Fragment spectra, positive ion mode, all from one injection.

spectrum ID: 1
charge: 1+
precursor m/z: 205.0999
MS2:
74.893 51; 109.066 48 C7H9O+; 114.097 57; 118.067 77 C8H8N+; 126.161 53
132.080 124 C9H10N+; 146.061 364 C9H8NO+; 146.998 52; 147.064 83; 159.094 109 C10H11N2+
169.091 57; 170.122 54; 171.085 53; 188.032 50; 188.072 999 C11H10NO2+
189.079 142; 195.139 72; 205.100 206 precursor
Interpretation: Likely formula C11H12N2O2 ([M+H]+, ion C11H13N2O2+). Observed at 1.0 min.
Candidates for C11H12N2O2 [M+H]+, with the chance of each: Tryptophan, NC(Cc1c[nH]c2ccccc12)C(=O)O 32%; none of these 68%

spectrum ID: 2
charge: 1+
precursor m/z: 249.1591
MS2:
99.046 102 C5H7O2+; 103.114 80; 136.075 999 C6H11NNaO+; 137.078 115; 150.134 87
151.043 90; 161.102 92; 162.085 95; 165.047 108; 169.127 112
171.064 104; 195.105 87; 195.130 92; 205.083 87; 213.112 99
230.170 97; 247.074 112; 249.161 89 precursor
Interpretation: The ion is C12H22N2NaO2+. Another ion of the same compound would help confirm this. Observed at 1.0 min.

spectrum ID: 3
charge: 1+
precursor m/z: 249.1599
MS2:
97.024 90; 101.024 88; 113.059 99 C4H10NaO2+; 114.094 242 C6H12NO+; 136.075 999
136.107 109; 137.079 91; 145.088 115; 154.085 142 C6H13NNaO2+; 155.015 99
160.077 84; 164.111 85; 195.100 99; 217.080 76; 231.036 75
231.097 102; 231.127 73; 233.080 73
Interpretation: The ion is C12H22N2NaO2+. Another ion of the same compound would help confirm this. Observed at 1.1 min.

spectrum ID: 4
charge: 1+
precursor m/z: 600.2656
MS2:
159.082 54 C11H11O+; 167.074 36; 187.075 35 C12H11O2+; 205.089 43; 217.094 31
219.107 32; 221.118 51 C13H17O3+; 231.104 73 C14H15O3+; 233.121 32 C14H17O3+; 249.115 999 C14H17O4+
250.116 179; 251.127 96; 265.113 33; 267.126 359 C14H19O5+; 268.129 114
283.156 27; 337.104 34; 423.161 29
Interpretation: Tentative: Lyoniresinol 9'-glucoside (C28H38O13, [M+NH4]+), COc1cc(C2c3c(cc(OC)c(O)c3OC)CC(CO)C2COC2OC(CO)C(O)C(O)C2O)cc(OC)c1O, or a close isomer. Alternative with the same formula: COc1cc(C2c3cc(OC)c(OC4OC(CO)C(O)C(O)C4O)c(OC)c3CC(CO)C2CO)cc(OC)c1O. Observed at 2.7 min.

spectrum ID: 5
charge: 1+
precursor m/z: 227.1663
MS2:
97.067 209 C6H9O+; 99.044 129 C5H7O2+; 107.087 130 C8H11+; 121.071 137; 123.081 219 C8H11O+
124.079 120; 127.112 210 C8H15O+; 149.062 487; 151.113 238 C10H15O+; 163.112 188 C11H15O+
167.111 188; 167.144 214 C11H19O+; 183.110 132; 191.146 485 C13H19O+; 193.086 127
209.123 179; 209.157 999 C13H21O2+; 210.155 129
Interpretation: The ion is C13H23O3+. Observed at 2.7 min.

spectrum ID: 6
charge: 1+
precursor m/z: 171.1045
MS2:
79.058 57; 81.073 54; 83.088 200 C6H11+; 85.068 47; 93.070 71 C7H9+
97.103 673 C7H13+; 98.107 44; 101.099 54; 107.088 196 C8H11+; 111.085 82
117.072 43 C9H9+; 125.099 999 C8H13O+; 126.102 112; 135.082 98 C9H11O+; 143.109 110 C8H15O2+
153.096 89; 156.061 33; 171.104 315 precursor
Interpretation: The ion is C9H15O3+. Observed at 3.0 min.
Candidates for C9H14O3 [M+H]+, with the chance of each: 3-butyl-3-methyloxolane-2,5-dione, CCCCC1(C)CC(=O)OC1=O 6%; 4-butyloxane-2,6-dione, CCCCC1CC(=O)OC(=O)C1 4%; none of these 90%

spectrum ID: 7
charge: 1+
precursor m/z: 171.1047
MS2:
81.071 45 C6H9+; 83.087 114 C6H11+; 85.065 58 C5H9O+; 97.103 593 C7H13+; 98.108 48
101.074 30; 107.088 166 C8H11+; 109.102 51 C8H13+; 111.086 35; 117.074 33
125.099 999 C8H13O+; 126.101 74; 135.083 102 C9H11O+; 141.077 36; 143.109 37
153.093 105 C9H13O2+; 167.043 30; 171.103 228 precursor
Interpretation: The ion is C9H15O3+. Observed at 3.1 min.
Candidates for C9H14O3 [M+H]+, with the chance of each: 3-butyl-3-methyloxolane-2,5-dione, CCCCC1(C)CC(=O)OC1=O 5%; 3,3,4,4-tetramethyloxane-2,6-dione, CC1(C)CC(=O)OC(=O)C1(C)C 5%; 3-methyl-3-propyloxane-2,6-dione, CCCC1(C)CCC(=O)OC1=O 3%; none of these 87%

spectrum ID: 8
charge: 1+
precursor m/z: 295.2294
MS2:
99.083 159; 105.072 138 C8H9+; 107.089 184; 109.103 138 C8H13+; 121.103 184 C9H13+
125.097 125 C8H13O+; 151.113 273 C10H15O+; 171.104 140 C9H15O3+; 175.151 185 C13H19+; 179.144 232 C12H19O+
189.115 474; 191.144 160 C13H19O+; 259.210 244 C18H27O+; 276.233 190; 277.219 999 C18H29O2+
278.222 176; 279.172 118; 295.228 456 precursor
Interpretation: The ion is C18H31O3+. Observed at 4.2 min.

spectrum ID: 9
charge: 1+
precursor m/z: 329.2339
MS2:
95.088 167 C7H11+; 97.104 167; 99.082 162 C6H11O+; 107.085 167 C8H11+; 121.105 196
139.114 269 C9H15O+; 141.096 163; 149.062 679 C9H9O2+; 157.126 561; 173.120 196 C9H17O3+
177.129 162 C12H17O+; 211.134 584 C12H19O3+; 275.202 194 C18H27O2+; 276.205 183; 293.213 999 C18H29O3+
294.219 347; 295.226 276; 311.223 655 C18H31O4+
Interpretation: The ion is C18H33O5+. Observed at 4.4 min.

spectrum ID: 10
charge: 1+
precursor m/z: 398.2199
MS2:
105.036 465 C7H5O+; 106.039 76; 125.099 26; 149.062 896 C9H9O2+; 149.091 25
150.066 78; 197.118 46 C11H17O3+; 198.122 29; 211.103 38; 215.131 999 C11H19O4+
216.134 154; 259.156 174 C13H23O5+; 363.182 35; 381.194 126 C20H29O7+; 382.199 30
396.318 24
Interpretation: Likely formula C20H28O7 ([M+NH4]+, ion C20H32NO7+). Likely class: Benzene and substituted derivatives. Observed at 5.0 min.
Candidates for C20H28O7 [M+NH4]+, with the chance of each: O=C(O)CCCCCCCC(=O)OCCOCCOC(=O)c1ccccc1 (in silico) 14%; none of these 86%

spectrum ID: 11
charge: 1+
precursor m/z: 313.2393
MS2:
95.087 72 C7H11+; 105.036 104 C7H5O+; 105.072 53 C8H9+; 109.103 31; 123.083 50 C8H11O+
137.062 46 C8H9O2+; 149.062 999 C9H9O2+; 149.087 41; 150.066 58; 153.061 31
171.103 33; 259.211 41; 277.217 68 C18H29O2+; 279.232 150; 293.210 31
295.229 77 C18H31O3+; 296.234 39; 297.250 39
Interpretation: Tentative composition C18H33O4+. Observed at 5.2 min.
Candidates for C18H32O4 [M+H]+, with the chance of each: CCCCC(C)CC1(CC)C=C(CC)C(CC(=O)OC)OO1 6%; none of these 94%

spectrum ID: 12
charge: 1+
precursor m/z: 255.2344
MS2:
83.089 154; 95.089 180; 97.069 192; 97.103 245 C7H13+; 109.104 219 C8H13+
111.085 180; 121.103 237 C9H13+; 125.099 211 C8H13O+; 135.118 249 C10H15+; 143.108 160 C8H15O2+
149.136 321; 153.131 177; 163.151 245; 167.143 201 C11H19O+; 219.213 893 C16H27+
237.222 999 C16H29O+; 238.227 257; 255.236 369 precursor
Interpretation: The ion is C16H31O2+. Observed at 5.7 min.

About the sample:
Source: Homo sapiens
Acquired on: maXis
Preparation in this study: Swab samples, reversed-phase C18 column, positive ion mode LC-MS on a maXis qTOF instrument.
Sample metadata: method: C18 column, positive mode, maXis; material: skin swab, head
Project: Surferbiome Morocco
